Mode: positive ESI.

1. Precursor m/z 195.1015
strong (>30%): 135.0804 [C9H11O+ loss of C2H4O2]
medium (5-30%): 70.0654 79.0544 [C6H7+ loss of C5H8O3] 81.0699 [C6H9+ loss of C5H6O3] 89.0598 91.0542 [C7H7+ loss of C4H8O3] 93.0698 [C7H9+ loss of C4H6O3] 95.0854 [C7H11+ loss of C4H4O3] 107.0856 [C8H11+ loss of C3H4O3] 109.0648 [C7H9O+ loss of C4H6O2] 113.9638 121.0282 [C7H5O2+ loss of C4H10O] 121.0647 [C8H9O+ loss of C3H6O2] 121.1011 [C9H13+ loss of C2H2O3] 131.0856 [C10H11+ loss of CH2O2 + H2O] 134.1046 135.0441 [C8H7O2+ loss of C3H8O] 135.1166 138.0658 149.0961 [C10H13O+ loss of CH2O2] 177.0908 [C11H13O2+ loss of H2O] 195.1014 [precursor]
-> Ion formula C11H15O3+; adduct and structure open. RT 244 s.

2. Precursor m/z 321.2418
strong (>30%): 81.0700 [C6H9+] 95.0855 [C7H11+] 109.1012 [C8H13+] 121.1012 [C9H13+] 135.1168 [C10H15+ loss of C10H18O3] 191.1794 [C14H23+ loss of C6H10O3] 303.2312 [C20H31O2+ loss of H2O]
medium (5-30%): 93.0699 [C7H9+] 99.0441 [C5H7O2+] 105.0699 [C8H9+] 107.0855 [C8H11+] 119.0855 [C9H11+] 123.1167 [C9H15+ loss of C11H18O3] 133.1011 [C10H13+ loss of C10H20O3] 139.0754 [C8H11O2+ loss of C12H22O] 147.1168 [C11H15+ loss of C9H18O3] 149.1326 [C11H17+ loss of C9H16O3] 159.1167 [C12H15+ loss of C8H18O3] 161.1326 [C12H17+ loss of C8H16O3] 189.1637 [C14H21+ loss of C6H12O3] 229.1952 [C17H25+ loss of C3H8O3] 285.2208 [C20H29O+ loss of 2 H2O]
-> Ion C20H33O3+, likely [M+H]+ of C20H32O3; structure open. RT 269 s.

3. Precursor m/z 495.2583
strong (>30%): 81.0700 [C6H9+] 83.0856 [C6H11+] 93.0699 [C7H9+] 95.0855 [C7H11+] 105.0699 [C8H9+] 107.0855 [C8H11+] 109.1012 [C8H13+] 119.0855 [C9H11+] 121.1011 [C9H13+] 123.1168 [C9H15+] 131.0855 [C10H11+] 133.1012 [C10H13+] 135.1168 [C10H15+] 145.1011 [C11H13+] 147.1168 [C11H15+] 157.1013 [C12H13+] 159.1169 [C12H15+] 161.1325 [C12H17+] 173.1325 [C13H17+] 185.1325 [C14H17+] 199.1480 [C15H19+] 255.2106 [C19H27+]
-> Ion formula C26H39O9+; adduct and structure open. RT 264 s.

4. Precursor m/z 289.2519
strong (>30%): 81.0700 [C6H9+] 95.0855 [C7H11+ loss of C13H22O] 105.0699 [C8H9+ loss of C12H24O] 107.0855 [C8H11+ loss of C12H22O] 109.1013 [C8H13+ loss of C12H20O] 119.0856 [C9H11+ loss of C11H22O] 133.1012 [C10H13+ loss of C10H20O] 145.1012 [C11H13+ loss of C9H20O] 147.1167 [C11H15+ loss of C9H18O] 161.1324 [C12H17+ loss of C8H16O] 189.1638 [C14H21+ loss of C6H12O] 215.1798 [C16H23+ loss of C4H10O] 271.2423 [C20H31+ loss of H2O] 289.2523 [precursor]
medium (5-30%): 69.0701 [C5H9+] 85.0649 [C5H9O+] 93.0698 [C7H9+ loss of C13H24O] 121.1010 [C9H13+ loss of C11H20O] 135.1168 [C10H15+ loss of C10H18O] 149.1327 [C11H17+ loss of C9H16O] 159.1166 [C12H15+ loss of C8H18O] 175.1483 [C13H19+ loss of C7H14O]
-> Ion formula C20H33O+; adduct and structure open. RT 271 s.

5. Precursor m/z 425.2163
strong (>30%): 81.0700 [C6H9+] 107.0854 [C8H11+] 119.0855 [C9H11+] 121.1012 [C9H13+] 133.1011 [C10H13+] 189.1638 [C14H21+] 249.1848 [C16H25O2+ loss of C6H8O6]
medium (5-30%): 71.0495 [C4H7O+] 85.0285 [C4H5O2+] 93.0697 [C7H9+] 95.0855 [C7H11+] 105.0698 [C8H9+] 109.1011 [C8H13+] 113.0597 [C6H9O2+] 123.1167 [C9H15+] 135.1168 [C10H15+] 141.0183 [C6H5O4+] 147.1168 [C11H15+] 149.1325 [C11H17+] 179.1064 [C11H15O2+] 203.1794 [C15H23+] 231.1739 [C16H23O+ loss of C6H10O7]
-> Ion formula C22H33O8+; adduct and structure open. RT 262 s.

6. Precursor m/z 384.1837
strong (>30%): 114.0550 [C5H8NO2+] 160.0605 [C6H10NO4+]
medium (5-30%): 67.0546 [C5H7+] 70.0654 [C4H8N+] 79.0544 [C6H7+] 81.0700 [C6H9+] 88.0394 [C3H6NO2+] 91.0542 [C7H7+] 93.0699 [C7H9+] 95.0854 [C7H11+] 96.0443 [C5H6NO+] 97.0107 [C5H5S+] 100.0393 [C4H6NO2+] 105.0699 [C8H9+] 116.0706 [C5H10NO2+] 123.0263 [C7H7S+] 140.0342 [C6H6NO3+] 142.0499 [C6H8NO3+] 158.0449 [C6H8NO4+] 181.0319 [C9H9O2S+] 306.1517 [C17H24NO2S+ loss of C2H6O3] 320.1674 [C18H26NO2S+ loss of CH2O2 + H2O]
-> Level 4: C19H29NO5S | [M+H]+. RT 249 s.

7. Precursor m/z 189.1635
strong (>30%): 95.0856 [C7H11+ loss of C7H10] 119.0854 [C9H11+ loss of C5H10] 133.1011 [C10H13+ loss of C4H8] 189.1638 [precursor]
medium (5-30%): 55.0548 [C4H7+ loss of C10H14] 61.0400 81.0701 [C6H9+ loss of C8H12] 91.0543 [C7H7+ loss of C7H14] 93.0698 [C7H9+ loss of C7H12] 105.0698 [C8H9+ loss of C6H12] 107.0855 [C8H11+ loss of C6H10] 109.1011 [C8H13+ loss of C6H8] 130.0651 131.0851 [C10H11+ loss of C4H10] 143.0854 147.0250 147.0804 147.1168 [C11H15+ loss of C3H6] 161.1323 [C12H17+ loss of C2H4]
weak (<5%): 121.1012 [C9H13+ loss of C5H8] 130.0497 160.1196
-> Ion formula C14H21+; adduct and structure open. RT 254 s.

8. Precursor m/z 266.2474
strong (>30%): 60.0448 [C2H6NO+] 67.0545 [C5H7+ loss of C12H25NO] 69.0702 [C5H9+ loss of C12H23NO] 81.0700 [C6H9+ loss of C11H23NO] 83.0856 [C6H11+ loss of C11H21NO] 95.0855 [C7H11+ loss of C10H21NO] 109.1011 [C8H13+ loss of C9H19NO] 224.2374 [C15H30N+ loss of C2H2O] 266.2473 [precursor]
medium (5-30%): 55.0547 [C4H7+] 72.0447 [C3H6NO+ loss of C14H26] 97.1011 [C7H13+ loss of C10H19NO] 107.0854 [C8H11+ loss of C9H21NO] 111.1166 [C8H15+ loss of C9H17NO] 121.1010 [C9H13+ loss of C8H19NO] 123.1169 [C9H15+ loss of C8H17NO] 128.1431 [C8H18N+ loss of C9H14O] 137.1322 [C10H17+ loss of C7H15NO] 142.1590 [C9H20N+ loss of C8H12O] 151.1481 [C11H19+ loss of C6H13NO] 168.1743 [C11H22N+ loss of C6H10O] 170.1539 [C10H20NO+ loss of C7H12]
-> Ion formula C17H32NO+; adduct and structure open. RT 274 s.

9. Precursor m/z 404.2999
strong (>30%): 85.0285 [C4H5O2+] 404.3005 [precursor]
medium (5-30%): 60.0812 [C3H10N+] 67.0545 [C5H7+] 69.0701 [C5H9+] 81.0700 [C6H9+] 83.0857 [C6H11+] 93.0697 [C7H9+] 95.0856 [C7H11+] 97.1012 [C7H13+] 107.0854 [C8H11+] 109.1012 [C8H13+] 119.0855 [C9H11+] 121.1010 [C9H13+] 123.1168 [C9H15+] 133.1011 [C10H13+] 144.1017 [C7H14NO2+] 179.1790 [C13H23+] 189.1638 [C14H21+] 197.1899 [C13H25O+] 207.1745 [C14H23O+ loss of C7H19NO5] 225.1845 [C14H25O2+ loss of C7H17NO4]
-> Level 3: CAR 14:0;O2 | C21H41NO6 | [M+H]+. RT 254 s.

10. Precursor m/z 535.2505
strong (>30%): 359.2194 [C20H32NaO4+ loss of C6H8O6]
medium (5-30%): 205.0835 [C10H14NaO3+] 341.2089 [C20H30NaO3+ loss of C6H10O7] 360.2227
weak (<5%): 95.0854 535.2500 [precursor]
-> Ion C26H40NaO10+, likely [M+Na]+ of C26H40O10; structure open. RT 241 s.

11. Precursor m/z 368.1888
strong (>30%): 69.0702 [C5H9+] 114.0551 [C5H8NO2+] 160.0606 [C6H10NO4+] 308.1674 [C17H26NO2S+ loss of C2H4O2] 322.1830 [C18H28NO2S+ loss of CH2O2] 368.1891 [precursor]
medium (5-30%): 67.0546 [C5H7+] 81.0699 [C6H9+] 88.0394 [C3H6NO2+] 91.0540 [C7H7+] 93.0700 [C7H9+] 95.0855 [C7H11+] 105.0701 [C8H9+] 107.0855 [C8H11+] 109.1011 [C8H13+] 119.0854 [C9H11+] 121.1012 [C9H13+] 123.0270 [C7H7S+] 129.9958 [C4H4NO2S+] 133.1011 [C10H13+] 142.0499 [C6H8NO3+] 262.1619 [C16H24NS+ loss of C3H6O4]
-> Ion C19H30NO4S+, likely [M+H]+ of C19H29NO4S; structure open. RT 268 s.

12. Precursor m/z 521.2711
strong (>30%): 345.2402 [C20H34NaO3+ loss of C6H8O6]
medium (5-30%): 95.0855 [C7H11+] 191.1042 [C10H16NaO2+] 327.2290 [C20H32NaO2+ loss of C6H10O7] 346.2430 521.2712 [precursor]
weak (<5%): 81.0701 [C6H9+] 93.0700 109.1014 121.1009 133.1013 135.1165 213.0795 249.1843 328.2331 363.1476 503.2617
-> Ion C26H42NaO9+, likely [M+Na]+ of C26H42O9; structure open. RT 256 s.

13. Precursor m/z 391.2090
strong (>30%): 114.0662 149.0234 [C8H5O3+] 391.2079 [precursor]
medium (5-30%): 57.0704 [C4H9+] 71.0858 [C5H11+] 81.0700 [C6H9+] 137.0596 [C8H9O2+] 149.0959 [C10H13O+] 167.0341 [C8H7O4+] 215.1043 [C12H16NaO2+ loss of C8H16O4] 237.1307 344.1905
weak (<5%): 93.0699 [C7H9+] 95.0857 [C7H11+] 107.0853 109.1010 115.0694 121.0645 121.1008 123.1166 133.1010 199.0211
-> Ion C20H32NaO6+, likely [M+Na]+ of C20H32O6; structure open. RT 249 s.

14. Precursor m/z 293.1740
strong (>30%): 122.0270 137.0596 [C8H9O2+ loss of C9H16O2] 177.0909 [C11H13O2+ loss of C6H12O2]
medium (5-30%): 69.0700 [C5H9+] 81.0699 [C6H9+] 84.0448 88.0393 93.0699 [C7H9+] 95.0854 [C7H11+ loss of C10H14O4] 109.1017 [C8H13+ loss of C9H12O4] 123.1171 [C9H15+ loss of C8H10O4] 130.0500 135.0437 [C8H7O2+ loss of C9H18O2] 163.0752 [C10H11O2+ loss of C7H14O2] 164.0379 164.0563 178.0950 189.0911 [C12H13O2+ loss of C5H12O2] 191.1065 [C12H15O2+ loss of C5H10O2] 257.1532 [C17H21O2+ loss of 2 H2O] 275.1648 [C17H23O3+ loss of H2O] 293.1726 [precursor]
-> Ion C17H25O4+, likely [M+H]+ of C17H24O4; structure open. RT 246 s.
Structure candidates for C17H24O4 [M+H]+, most likely first: Cc1cc(O)cc2c1OC(C)(CCCC(C)C(=O)O)CC2 (0.22) | Cc1cc(O)cc2c1OC(C)(CCC=C(CO)CO)CC2 (0.09) | not listed (0.69)

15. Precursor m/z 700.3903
strong (>30%): 126.0549 [C6H8NO2+] 138.0549 [C7H8NO2+] 168.0655 [C8H10NO3+] 186.0760 [C8H12NO4+] 204.0866 [C8H14NO5+]
medium (5-30%): 81.0700 [C6H9+] 84.0444 [C4H6NO+] 95.0855 [C7H11+] 135.1168 [C10H15+] 144.0655 [C6H10NO3+] 222.0975 [C8H16NO6+] 285.2570 [C21H33+]
weak (<5%): 98.0600 109.1012 [C8H13+] 121.1011 139.0584 149.1322 [C11H17+] 161.1326 175.1481 189.1637 [C14H21+] 203.1795 205.0901
-> Ion formula C35H58NO13+; adduct and structure open. RT 246 s.

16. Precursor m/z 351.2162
strong (>30%): 81.0700 [C6H9+] 93.0698 [C7H9+] 95.0855 [C7H11+] 105.0698 [C8H9+] 107.0855 [C8H11+] 109.1013 [C8H13+] 119.0855 [C9H11+] 121.1012 [C9H13+] 127.0389 [C6H7O3+] 133.1011 [C10H13+] 145.1011 [C11H13+] 147.1166 [C11H15+] 159.1169 [C12H15+ loss of C8H16O5] 175.1483 [C13H19+ loss of C7H12O5] 189.1638 [C14H21+ loss of C6H10O5] 201.1638 [C15H21+ loss of C5H10O5] 205.1219 [C13H17O2+ loss of C7H14O3] 303.1947 [C19H27O3+ loss of CH4O2] 315.1941 [C20H27O3+ loss of 2 H2O] 321.2056 [C19H29O4+ loss of CH2O] 333.2055 [C20H29O4+ loss of H2O] 351.2177 [precursor]
-> Ion formula C20H31O5+; adduct and structure open. RT 247 s.

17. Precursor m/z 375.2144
strong (>30%): 81.0700 [C6H9+] 122.0270 123.1167 [C9H15+] 375.2148 [precursor]
medium (5-30%): 69.0700 [C5H9+] 83.0856 [C6H11+] 85.0285 [C4H5O2+] 93.0700 [C7H9+] 95.0855 [C7H11+] 107.0853 [C8H11+] 119.0856 [C9H11+] 121.1011 [C9H13+] 131.0880 133.1010 [C10H13+] 135.1165 [C10H15+] 145.1014 [C11H13+] 147.1166 [C11H15+] 163.1119 [C11H15O+] 209.1170 [C12H17O3+ loss of C8H15NaO2] 237.1490 [C14H21O3+ loss of C6H11NaO2] 316.1219 357.2046 [C20H30NaO4+ loss of H2O]
-> Ion C20H32NaO5+, likely [M+Na]+ of C20H32O5; structure open. RT 253 s.

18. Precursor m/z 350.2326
strong (>30%): 85.0285 [C4H5O2+] 161.1325 [C12H17+ loss of C8H15NO4] 350.2332 [precursor]
medium (5-30%): 60.0812 [C3H10N+] 291.1579 [C17H23O4+ loss of C3H9N]
weak (<5%): 81.0701 93.0697 95.0856 [C7H11+] 105.0697 107.0855 109.1011 [C8H13+] 114.0663 121.1013 144.1020 147.1167
-> Ion formula C20H32NO4+; adduct and structure open. RT 265 s.

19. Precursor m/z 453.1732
strong (>30%): 199.0212 [C6H8NaO6+] 217.0324 [C6H10NaO7+] 277.1407 [C14H22NaO4+ loss of C6H8O6] 277.1766 [C15H26NaO3+ loss of C5H4O7]
medium (5-30%): 69.0702 [C5H9+] 81.0701 [C6H9+] 83.0855 [C6H11+] 95.0856 [C7H11+] 97.1011 [C7H13+] 109.1012 [C8H13+] 123.1168 [C9H15+] 142.9386 189.1641 [C14H21+] 197.1898 [C13H25O+] 207.1745 [C14H23O+] 219.1374 [C14H19O2+] 223.1692 [C14H23O2+] 225.1847 [C14H25O2+] 259.1305 [C14H20NaO3+ loss of C6H10O7] 278.1761 353.2485 453.1715 [precursor]
-> Ion C20H30NaO10+, likely [M+Na]+ of C20H30O10; structure open. RT 258 s.

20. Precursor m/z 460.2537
strong (>30%): 81.0700 [C6H9+] 95.0856 [C7H11+] 107.0855 [C8H11+] 121.1012 [C9H13+] 133.1012 [C10H13+] 189.1638 [C14H21+] 249.1847 [C16H25O2+]
medium (5-30%): 93.0699 [C7H9+] 105.0699 [C8H9+] 109.1012 [C8H13+] 119.0855 [C9H11+] 123.1168 [C9H15+] 135.1167 [C10H15+] 141.0182 [C6H5O4+] 147.1167 [C11H15+] 149.1326 [C11H17+] 161.1323 [C12H17+] 187.1483 [C14H19+] 193.1223 [C12H17O2+] 203.1797 [C15H23+] 213.1638 [C16H21+] 231.1745 [C16H23O+]
-> Ion C22H38NO9+, likely [M+NH4]+ of C22H34O9; structure open. RT 260 s.

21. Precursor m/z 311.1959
strong (>30%): 85.0285 [C4H5O2+] 130.0498 [C5H8NO3+ loss of C11H19NO]
medium (5-30%): 60.0812 [C3H10N+] 81.0700 [C6H9+] 84.0444 [C4H6NO+] 93.0697 [C7H9+] 95.0855 [C7H11+] 97.0648 [C6H9O+] 105.0697 [C8H9+] 107.0854 [C8H11+] 109.1011 [C8H13+] 121.1010 [C9H13+ loss of C7H14N2O4] 123.1168 [C9H15+ loss of C7H12N2O4] 129.0654 [C5H9N2O2+ loss of C11H18O2] 147.0763 [C5H11N2O3+ loss of C11H16O] 147.1168 [C11H15+ loss of C5H12N2O4] 165.1273 [C11H17O+ loss of C5H10N2O3] 253.1431 [C14H21O4+ loss of C2H6N2] 311.1985 [precursor]
weak (<5%): 67.0545 [C5H7+] 69.0701 [C5H9+] 133.1014 [C10H13+ loss of C6H14N2O4]
-> Ion C16H27N2O4+, likely [M+H]+ of C16H26N2O4; structure open. RT 252 s.

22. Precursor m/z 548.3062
strong (>30%): 81.0700 [C6H9+] 95.0855 [C7H11+] 107.0856 [C8H11+] 109.1013 [C8H13+] 119.0855 [C9H11+] 121.1012 [C9H13+] 133.1011 [C10H13+] 147.1168 [C11H15+] 159.1169 [C12H15+] 187.1482 [C14H19+] 289.2158 [C19H29O2+] 301.2156 [C20H29O2+]
medium (5-30%): 93.0699 [C7H9+] 105.0701 [C8H9+] 135.0440 [C8H7O2+] 135.1169 [C10H15+] 145.1011 [C11H13+] 173.1325 [C13H17+] 175.1481 [C13H19+] 191.1429 [C13H19O+] 215.1797 [C16H23+] 319.2268 [C20H31O3+]
-> Ion C26H46NO11+, likely [M+NH4]+ of C26H42O11; structure open. RT 249 s.

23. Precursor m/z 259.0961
strong (>30%): 121.0648 [C8H9O+ loss of C7H6O3] 149.0598 [C9H9O2+ loss of C6H6O2]
medium (5-30%): 69.0702 [C5H9+ loss of C10H6O4] 81.0701 [C6H9+ loss of C9H6O4] 93.0699 [C7H9+ loss of C8H6O4] 95.0855 [C7H11+ loss of C8H4O4] 137.0598 [C8H9O2+ loss of C7H6O2] 165.0547 [C9H9O3+ loss of C6H6O] 170.1081 213.0909 [C14H13O2+ loss of CH2O2] 259.0959 [precursor]
weak (<5%): 55.0548 67.0545 70.0734 82.0733 96.0888 109.1011 119.0491 135.1165 150.0632 171.1002 241.0858
-> Ion formula C15H15O4+; adduct and structure open. RT 265 s.

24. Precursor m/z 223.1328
strong (>30%): 81.0700 [C6H9+ loss of C7H10O3] 93.0699 [C7H9+ loss of C6H10O3] 95.0855 [C7H11+ loss of C6H8O3] 107.0855 [C8H11+ loss of C5H8O3] 121.1012 [C9H13+ loss of C4H6O3] 163.1482 181.1223 [C11H17O2+ loss of C2H2O] 223.1331 [precursor]
medium (5-30%): 55.0547 [C4H7+ loss of C9H12O3] 67.0546 [C5H7+ loss of C8H12O3] 79.0544 [C6H7+ loss of C7H12O3] 91.0542 [C7H7+ loss of C6H12O3] 109.1012 [C8H13+ loss of C5H6O3] 121.0649 [C8H9O+ loss of C5H10O2] 131.0856 [C10H11+ loss of C3H8O3] 135.0804 [C9H11O+ loss of C4H8O2] 145.1013 [C11H13+ loss of C2H6O3] 149.0963 [C10H13O+ loss of C3H6O2] 149.1325 [C11H17+ loss of C2H2O3] 177.1275 [C12H17O+ loss of CH2O2] 187.1482 205.1587
-> Ion formula C13H19O3+; adduct and structure open. RT 243 s.

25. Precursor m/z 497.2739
strong (>30%): 69.0702 [C5H9+] 81.0700 [C6H9+] 93.0698 [C7H9+] 95.0855 [C7H11+] 107.0855 [C8H11+] 109.1012 [C8H13+] 119.0855 [C9H11+] 121.1011 [C9H13+] 123.1168 [C9H15+] 133.1010 [C10H13+] 135.1168 [C10H15+] 145.1012 [C11H13+] 147.1168 [C11H15+] 159.1169 [C12H15+] 161.1325 [C12H17+] 303.2310 [C20H31O2+ loss of C6H10O7]
medium (5-30%): 105.0698 [C8H9+] 149.1325 [C11H17+] 163.1480 [C12H19+] 173.1324 [C13H17+] 187.1481 [C14H19+] 285.2205 [C20H29O+]
-> Ion formula C26H41O9+; adduct and structure open. RT 269 s.

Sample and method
Organism: Homo sapiens
MS platform: Q Exactive
Preparation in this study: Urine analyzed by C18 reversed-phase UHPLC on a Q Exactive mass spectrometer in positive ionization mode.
Method: C18 RP-UHPLC positive mode, Q Exactive
Material: urine
Clinical group: type 1 diabetes
Title: SEED Grants - - Urine
